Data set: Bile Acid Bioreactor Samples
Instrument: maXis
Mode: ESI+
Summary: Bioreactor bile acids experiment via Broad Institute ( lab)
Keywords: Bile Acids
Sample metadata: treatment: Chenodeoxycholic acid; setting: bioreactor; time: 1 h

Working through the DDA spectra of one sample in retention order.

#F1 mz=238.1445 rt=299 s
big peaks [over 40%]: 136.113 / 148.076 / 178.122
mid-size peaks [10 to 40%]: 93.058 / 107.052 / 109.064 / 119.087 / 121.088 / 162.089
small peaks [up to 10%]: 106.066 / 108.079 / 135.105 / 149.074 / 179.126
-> Ion C13H20NO3+, likely [M+H]+ of C13H19NO3; structure open.
Fragment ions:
- m/z 178.122 C11H16NO+
- m/z 148.076 C9H10NO+
- m/z 136.113 C9H14N+
- m/z 119.087 C9H11+
- m/z 109.064 C7H9O+
- m/z 108.079 C7H10N+
- m/z 106.066 C7H8N+

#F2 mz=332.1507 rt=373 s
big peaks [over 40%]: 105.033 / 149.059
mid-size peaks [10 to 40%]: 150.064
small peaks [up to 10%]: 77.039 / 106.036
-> Diethylene glycol dibenzoate, O=C(OCCOCCOC(=O)c1ccccc1)c1ccccc1; C18H18O5, [M+NH4]+. No standard was run. Likely class: Benzene and substituted derivatives.
Fragment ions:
- m/z 149.059 C9H9O2+ (piece *CCOC(=O)c1ccccc1)
- m/z 105.033 C7H5O+ benzoyl
Chance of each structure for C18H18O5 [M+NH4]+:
- Diethylene glycol dibenzoate, O=C(OCCOCCOC(=O)c1ccccc1)c1ccccc1 (95%)
- other (5%)

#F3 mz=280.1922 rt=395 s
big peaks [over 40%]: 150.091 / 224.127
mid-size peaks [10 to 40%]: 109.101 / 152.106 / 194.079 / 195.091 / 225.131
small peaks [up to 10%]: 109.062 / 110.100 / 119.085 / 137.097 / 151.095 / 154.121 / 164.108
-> Ion C16H26NO3+, likely [M+H]+ of C16H25NO3; structure open.
Fragment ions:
- m/z 224.127 C12H18NO3+
- m/z 164.108 C10H14NO+
- m/z 154.121 C9H16NO+
- m/z 152.106 C9H14NO+
- m/z 150.091 C9H12NO+
- m/z 137.097 C9H13O+
- m/z 119.085 C9H11+
- m/z 109.101 C8H13+

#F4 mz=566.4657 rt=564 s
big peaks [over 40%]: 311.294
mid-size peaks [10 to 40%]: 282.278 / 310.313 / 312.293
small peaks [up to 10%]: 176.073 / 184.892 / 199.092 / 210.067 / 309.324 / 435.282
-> The ion is C30H64NO8+. Likely class: Fatty Acyls.
Fragment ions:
- m/z 311.294 C20H39O2+
- m/z 310.313 C20H40NO+
- m/z 282.278 C18H36NO+
